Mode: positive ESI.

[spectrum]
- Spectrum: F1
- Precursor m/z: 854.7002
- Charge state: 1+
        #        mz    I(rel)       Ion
        1    91.953        18
        2   150.028         4
        3   181.231         5
        4   184.074       100 C5H15NO4P+
        5   213.865         4
        6   485.314         4
Assignment: ether phosphatidylcholine; PC O-42:3; C50H96NO7P; [M+H]+. RT 17.4 min. CE 27.5.

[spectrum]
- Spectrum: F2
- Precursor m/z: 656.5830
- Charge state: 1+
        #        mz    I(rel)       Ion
        1    57.070        24   C4H9+
        2    71.086        19  C5H11+
        3    85.102        14  C6H13+
        4    95.086        26  C7H11+
        5   109.102        26  C8H13+
        6   183.175        34 C12H23O+
        7   383.317        15 C23H43O4+
        8   411.348        20 C25H47O4+
        9   439.380       100 C27H51O4+
       10   467.413        11 C29H55O4+
Assignment: triacylglycerol; TG 36:0; C39H74O6; [M+NH4]+. RT 16.8 min. CE 27.5.

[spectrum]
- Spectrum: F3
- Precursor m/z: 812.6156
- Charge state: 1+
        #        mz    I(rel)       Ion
        1    57.070         5   C4H9+
        2    71.086         7  C5H11+
        3    85.101         6  C6H13+
        4    91.952        12
        5   184.074       100 C5H15NO4P+
        6   671.636         4 C45H83O3+
Assignment: [M+H]+ of PC 38:3, C46H86NO8P (rule-based lipid annotation). RT 17.3 min. CE 27.5.

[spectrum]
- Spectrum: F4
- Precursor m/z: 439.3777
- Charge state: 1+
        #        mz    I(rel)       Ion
        1    57.070       100   C4H9+
        2    71.086        47  C5H11+
        3    81.070        22   C6H9+
        4    83.086        32  C6H11+
        5    85.102        55  C6H13+
        6    91.952        23
        7    95.086        84  C7H11+
        8   109.102        75  C8H13+
        9   183.175        56 C12H23O+
       10   439.379        65 C27H51O4+ (precursor)
Assignment: Composition C27H51O4+; not identified further. Class: Glycerolipids. May be an in-source fragment. Estimated probability 0.98. RT 17.4 min. CE 27.5.

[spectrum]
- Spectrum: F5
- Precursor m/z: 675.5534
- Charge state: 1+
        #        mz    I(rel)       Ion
        1    57.070        10   C4H9+
        2    95.086        11  C7H11+
        3   109.102        10  C8H13+
        4   183.175        11 C12H23O+
        5   439.379        15
        6   453.395        34
        7   461.361        13 C27H50NaO4+
        8   467.413         9
        9   475.377        26 C28H52NaO4+
       10   675.554       100 C40H76NaO6+ (precursor)
Assignment: Tentative composition C40H76NaO6+. RT 17.0 min. CE 27.5.

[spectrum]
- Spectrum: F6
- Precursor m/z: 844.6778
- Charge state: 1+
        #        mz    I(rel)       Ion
        1   184.074       100 C5H15NO4P+
Assignment: C48H95NO8P+; most likely C48H94NO8P as [M+H]+. No structure assigned. Class: Glycerophospholipids. Estimated probability 1.00. RT 16.9 min. CE 27.5.

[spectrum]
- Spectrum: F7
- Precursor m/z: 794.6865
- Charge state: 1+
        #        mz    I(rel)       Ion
        1    91.948         5
        2   252.269        10 C17H34N+
        3   264.269       100 C18H34N+
        4   282.280         8 C18H36NO+
Assignment: C48H92NO7+; most likely C48H93NO8 as [M+H-H2O]+. No structure assigned. Class: Sphingolipids. Estimated probability 0.96. RT 16.7 min. CE 27.5.

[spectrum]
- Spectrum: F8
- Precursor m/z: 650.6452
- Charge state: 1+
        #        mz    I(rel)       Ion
        1    60.045       100 C2H6NO+
        2    95.086        10  C7H11+
        3   264.269        50 C18H34N+
        4   265.254        25 C18H33O+
        5   282.280        72 C18H36NO+
        6   284.295        14 C18H38NO+
        7   300.291        56 C18H38NO2+
        8   368.390        31 C24H50NO+
        9   632.636        38 C42H82NO2+
       10   650.649        97 C42H84NO3+ (precursor)
Assignment: Cer 18:1;O2/24:0, C42H83NO3, [M+H]+; ceramide by its class-specific fragments. RT 17.4 min. CE 27.5.

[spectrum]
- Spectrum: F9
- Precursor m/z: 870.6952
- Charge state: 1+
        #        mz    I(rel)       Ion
        1   184.074       100 C5H15NO4P+
Assignment: C50H97NO8P+; most likely C50H96NO8P as [M+H]+. No structure assigned. Class: Glycerophospholipids. Estimated probability 0.98. RT 17.4 min. CE 27.5.

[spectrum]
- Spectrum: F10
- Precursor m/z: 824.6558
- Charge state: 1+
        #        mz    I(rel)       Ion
        1    88.084        27
        2    91.949        95
        3   105.867        26
        4   109.102        40  C8H13+
        5   184.074        86 C5H15NO4P+
        6   226.108       100 C11H16NO4+
        7   299.222        36 C17H31O4+
        8   337.928        34
        9   537.451        42
       10   573.831        30
Assignment: Lipid: PC O-40:4 (C48H90NO7P, [M+H]+). RT 17.1 min. CE 27.5.

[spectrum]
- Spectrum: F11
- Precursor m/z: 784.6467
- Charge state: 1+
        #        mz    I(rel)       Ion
        1    57.070        42   C4H9+
        2    71.086        32  C5H11+
        3    83.086        22  C6H11+
        4    85.102        22  C6H13+
        5    95.086        51  C7H11+
        6   109.102        42  C8H13+
        7   183.175        46 C12H23O+
        8   184.074        37
        9   439.379       100 C27H51O4+
       10   567.444        25 C37H59O4+
Assignment: triacylglycerol; TG 46:6; C49H82O6; [M+NH4]+. RT 17.1 min. CE 27.5.

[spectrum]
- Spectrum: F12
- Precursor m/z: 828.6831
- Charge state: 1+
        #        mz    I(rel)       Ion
        1   184.074       100 C5H15NO4P+
Assignment: Level 3: PC O-40:2 | C48H94NO7P | [M+H]+. RT 16.8 min. CE 27.5.

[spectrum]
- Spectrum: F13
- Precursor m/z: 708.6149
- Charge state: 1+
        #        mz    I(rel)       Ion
        1    57.070        32   C4H9+
        2    81.070        54   C6H9+
        3    95.086        52  C7H11+
        4   109.102        56  C8H13+
        5   183.175        38 C12H23O+
        6   257.213        30 C15H29O3+
        7   280.252        29
        8   411.348        74 C25H47O4+
        9   439.379        67 C27H51O4+
       10   491.412       100 C31H55O4+
Assignment: [M+NH4]+ of TG 40:2, C43H78O6 (rule-based lipid annotation). RT 17.1 min. CE 27.5.

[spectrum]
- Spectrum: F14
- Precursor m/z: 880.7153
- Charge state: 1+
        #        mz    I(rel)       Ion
        1    86.097         6 C5H12N+
        2    91.953        19
        3   180.934         4
        4   184.074       100 C5H15NO4P+
        5   245.779         4
        6   504.956         4
Assignment: Lipid: PC O-44:4 (C52H98NO7P, [M+H]+). RT 17.0 min. CE 27.5.

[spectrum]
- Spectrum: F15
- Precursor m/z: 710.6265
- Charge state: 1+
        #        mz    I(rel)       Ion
        1    57.070        23   C4H9+
        2    71.086        17  C5H11+
        3    81.070        14   C6H9+
        4    83.086        17  C6H11+
        5    85.101        15  C6H13+
        6    95.086        33  C7H11+
        7   109.102        25  C8H13+
        8   183.175        40 C12H23O+
        9   439.379        67 C27H51O4+
       10   493.427       100 C31H57O4+
Assignment: [M+NH4]+ of TG 40:1, C43H80O6 (rule-based lipid annotation). RT 17.5 min. CE 27.5.

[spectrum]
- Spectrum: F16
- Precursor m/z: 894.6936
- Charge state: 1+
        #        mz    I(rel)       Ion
        1    86.097         6 C5H12N+
        2   184.074       100 C5H15NO4P+
Assignment: [M+H]+ of PC 44:4, C52H96NO8P (rule-based lipid annotation). RT 16.9 min. CE 27.5.

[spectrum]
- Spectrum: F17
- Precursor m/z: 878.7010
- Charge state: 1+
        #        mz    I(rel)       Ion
        1    86.097         6 C5H12N+
        2    91.952        21
        3   184.074       100 C5H15NO4P+
        4   227.749         4
        5   230.035         4
        6   371.198         4 C19H32O5P+
        7   388.952         4
        8   510.481         5
        9   597.037         6
       10   817.297         4
Assignment: Level 3: PC O-44:5 | C52H96NO7P | [M+H]+. RT 17.1 min. CE 27.5.

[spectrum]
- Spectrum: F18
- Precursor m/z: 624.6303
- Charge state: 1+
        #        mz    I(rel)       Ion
        1    60.045        18
        2    81.070         6
        3    95.086         8  C7H11+
        4   109.102         6  C8H13+
        5   266.285        32 C18H36N+
        6   284.296        55 C18H38NO+
        7   302.306         9 C18H40NO2+
        8   340.358        31 C22H46NO+
        9   588.612         7 C40H78NO+
       10   606.620       100 C40H80NO2+
Assignment: Cer 40:0;O2, C40H81NO3, [M+H]+ (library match). Class: ceramide. RT 17.2 min. CE 27.5.

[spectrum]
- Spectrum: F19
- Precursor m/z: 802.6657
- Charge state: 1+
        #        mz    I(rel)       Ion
        1   184.074       100 C5H15NO4P+
Assignment: Lipid: PC O-38:1 (C46H92NO7P, [M+H]+). Sum composition; the individual chains are not resolved. RT 16.9 min. CE 27.5.

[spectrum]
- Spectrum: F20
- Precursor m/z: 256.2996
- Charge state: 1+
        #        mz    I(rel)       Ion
        1    60.081         2 C3H10N+
        2    87.949         1
        3    91.950         1
        4   256.301       100 C17H38N+ (precursor)
Assignment: Composition C17H38N+; not identified further. Class: Organonitrogen compounds. Estimated probability 0.94. RT 17.5 min. CE 27.5.

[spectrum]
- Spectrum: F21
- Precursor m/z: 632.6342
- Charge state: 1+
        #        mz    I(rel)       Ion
        1   252.270        12 C17H34N+
        2   264.269       100 C18H34N+
        3   282.280        14 C18H36NO+
Assignment: Fragments are those of a ceramide. Mass fits Cer 18:1;O2/24:0, C42H83NO3, as [M+H-H2O]+. RT 16.8 min. CE 27.5.

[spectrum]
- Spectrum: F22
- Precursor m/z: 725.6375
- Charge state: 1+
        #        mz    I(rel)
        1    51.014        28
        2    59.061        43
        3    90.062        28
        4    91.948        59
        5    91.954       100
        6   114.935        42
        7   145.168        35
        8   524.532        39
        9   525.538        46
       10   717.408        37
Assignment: Not annotated. RT 17.6 min. CE 27.5.

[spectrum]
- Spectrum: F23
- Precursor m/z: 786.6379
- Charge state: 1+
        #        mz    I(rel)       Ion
        1    71.086         5  C5H11+
        2   184.074       100 C5H15NO4P+
Assignment: [M+H]+ of PE O-40:2, C45H88NO7P. Estimated probability 0.97. RT 17.0 min. CE 27.5.

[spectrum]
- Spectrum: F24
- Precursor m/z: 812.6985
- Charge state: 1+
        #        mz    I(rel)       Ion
        1    57.070         4   C4H9+
        2    91.952        16
        3   184.074       100
        4   252.271         5 C17H34N+
        5   264.269        31 C18H34N+
Assignment: Head-group and chain ions give hexosylceramide: HexCer 18:1;O2/24:0, C48H93NO8, [M+H]+. RT 16.7 min. CE 27.5.

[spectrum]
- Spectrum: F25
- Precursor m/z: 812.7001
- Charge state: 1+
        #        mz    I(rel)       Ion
        1    57.070         9   C4H9+
        2    71.086        15  C5H11+
        3    71.096         5
        4    85.101        11  C6H13+
        5    86.097         7
        6    91.950        13
        7   184.074       100
        8   252.269         7 C17H34N+
        9   264.269        63 C18H34N+
       10   282.279         7 C18H36NO+
Assignment: [M+H]+ of HexCer 18:1;O2/24:0, C48H93NO8 (rule-based lipid annotation). RT 17.1 min. CE 27.5.

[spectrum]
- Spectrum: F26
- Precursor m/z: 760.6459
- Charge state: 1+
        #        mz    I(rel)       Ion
        1    57.070        32   C4H9+
        2    71.086        29  C5H11+
        3    85.101        23  C6H13+
        4    95.086        46  C7H11+
        5   109.102        35  C8H13+
        6   183.175        41 C12H23O+
        7   184.074        65
        8   203.180        28 C15H23+
        9   257.212        51 C15H29O3+
       10   439.379       100 C27H51O4+
Assignment: triacylglycerol; TG 44:4; C47H82O6; [M+NH4]+. RT 17.5 min. CE 27.5.

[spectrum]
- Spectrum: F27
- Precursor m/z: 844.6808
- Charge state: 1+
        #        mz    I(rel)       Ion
        1    91.951        13
        2   184.074       100 C5H15NO4P+
Assignment: Lipid: PC 40:1 (C48H94NO8P, [M+H]+). RT 17.3 min. CE 27.5.

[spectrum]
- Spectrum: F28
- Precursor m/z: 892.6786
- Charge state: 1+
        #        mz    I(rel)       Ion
        1    86.097        28 C5H12N+
        2    91.950        28
        3    91.956         9
        4   146.982       100 C2H5NaO4P+
        5   176.185         8
        6   184.074         9
        7   660.362         8
        8   687.628        17
        9   709.614        66
       10   833.592        12
Assignment: C50H96NNaO8P+; most likely C50H96NO8P as [M+Na]+. No structure assigned. Class: Glycerophospholipids. Estimated probability 0.92. RT 17.3 min. CE 27.5.

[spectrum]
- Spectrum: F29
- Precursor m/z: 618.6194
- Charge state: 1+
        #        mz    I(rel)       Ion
        1   252.269        12 C17H34N+
        2   264.269       100 C18H34N+
        3   282.280        15 C18H36NO+
Assignment: Head-group and chain ions give ceramide: Cer 18:1;O2/23:0, C41H81NO3, [M+H-H2O]+. RT 17.1 min. CE 27.5.

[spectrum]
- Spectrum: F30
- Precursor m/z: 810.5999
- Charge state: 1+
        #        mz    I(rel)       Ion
        1    86.097         7 C5H12N+
        2    91.951        14
        3    93.070         4   C7H9+
        4   146.983        13
        5   184.074       100 C5H15NO4P+
        6   363.291         9 C23H39O3+
        7   391.323        10 C25H43O3+
        8   568.444         5
        9   627.530         6
       10   774.817         5
Assignment: C46H85NO8P+; most likely C46H84NO8P as [M+H]+. No structure assigned. Class: Glycerophospholipids. Estimated probability 0.95. RT 17.0 min. CE 27.5.

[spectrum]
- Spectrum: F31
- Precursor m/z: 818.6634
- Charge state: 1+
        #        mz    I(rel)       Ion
        1    91.950         6
        2   184.074       100 C5H15NO4P+
        3   185.078        18
        4   186.078        11
Assignment: C46H93NO8P+; most likely C46H92NO8P as [M+H]+. No structure assigned. Class: Glycerophospholipids. Estimated probability 0.98. RT 17.0 min. CE 27.5.

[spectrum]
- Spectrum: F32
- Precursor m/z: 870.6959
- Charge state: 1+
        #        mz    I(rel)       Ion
        1    91.949         7
        2   184.074       100 C5H15NO4P+
Assignment: Level 3: PC 42:2 | C50H96NO8P | [M+H]+. RT 17.0 min. CE 27.5.

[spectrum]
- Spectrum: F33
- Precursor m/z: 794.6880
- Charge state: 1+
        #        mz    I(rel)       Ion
        1   252.269        12 C17H34N+
        2   264.269       100 C18H34N+
        3   282.279         9 C18H36NO+
Assignment: C48H92NO7+; most likely C48H93NO8 as [M+H-H2O]+. No structure assigned. Class: Sphingolipids. Estimated probability 0.98. RT 17.1 min. CE 27.5.

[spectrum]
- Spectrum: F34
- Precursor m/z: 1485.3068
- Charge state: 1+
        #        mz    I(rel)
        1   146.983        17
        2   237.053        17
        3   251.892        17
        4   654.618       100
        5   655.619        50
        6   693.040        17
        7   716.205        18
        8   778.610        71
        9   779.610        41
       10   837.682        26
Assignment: Unassigned. RT 16.8 min. CE 27.5.

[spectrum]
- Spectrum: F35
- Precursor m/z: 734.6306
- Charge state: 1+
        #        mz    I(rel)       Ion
        1    57.070        43   C4H9+
        2    71.086        36  C5H11+
        3    81.070        39   C6H9+
        4    83.086        23  C6H11+
        5    95.086        65  C7H11+
        6   109.102        47  C8H13+
        7   183.175        63 C12H23O+
        8   257.211        29 C15H29O3+
        9   439.380       100 C27H51O4+
       10   517.427       100 C33H57O4+
Assignment: [M+NH4]+ of TG 42:3, C45H80O6 (rule-based lipid annotation). Only the total of carbons and double bonds is known. RT 17.1 min. CE 27.5.

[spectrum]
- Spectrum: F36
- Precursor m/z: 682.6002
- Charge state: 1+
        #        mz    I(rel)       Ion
        1    57.070        41   C4H9+
        2    71.086        32  C5H11+
        3    83.086        30  C6H11+
        4    91.950        49
        5    95.086        27  C7H11+
        6   109.102        29  C8H13+
        7   183.175        24 C12H23O+
        8   209.191        35 C14H25O+
        9   439.379       100 C27H51O4+
       10   465.395        96 C29H53O4+
Assignment: [M+NH4]+ of TG 38:1, C41H76O6 (rule-based lipid annotation). Only the total of carbons and double bonds is known. RT 17.3 min. CE 27.5.

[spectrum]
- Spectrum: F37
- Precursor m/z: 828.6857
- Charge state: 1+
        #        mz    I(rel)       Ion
        1    86.097         5 C5H12N+
        2    91.949         9
        3    91.955         6
        4   184.074       100 C5H15NO4P+
Assignment: ether phosphatidylcholine; PC O-40:2; C48H94NO7P; [M+H]+. RT 17.2 min. CE 27.5.

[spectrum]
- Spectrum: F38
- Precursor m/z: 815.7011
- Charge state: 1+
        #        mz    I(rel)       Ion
        1   184.074       100 C5H15NO4P+
Assignment: [M+H]+ of SM 42:1;O2, C47H95N2O6P. Estimated probability 0.92. RT 16.9 min. CE 27.5.

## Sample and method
Sample origin: Mus musculus
MS platform: Thermo Q Exactive Orbitrap
Medium: linoleic acid-enriched diet
Material: blood plasma
Treatment: vehicle
Sample: chromatography: Reversed phase; Thermo Acclaim C30 (150 x 2.1mm,3um)
Dataset: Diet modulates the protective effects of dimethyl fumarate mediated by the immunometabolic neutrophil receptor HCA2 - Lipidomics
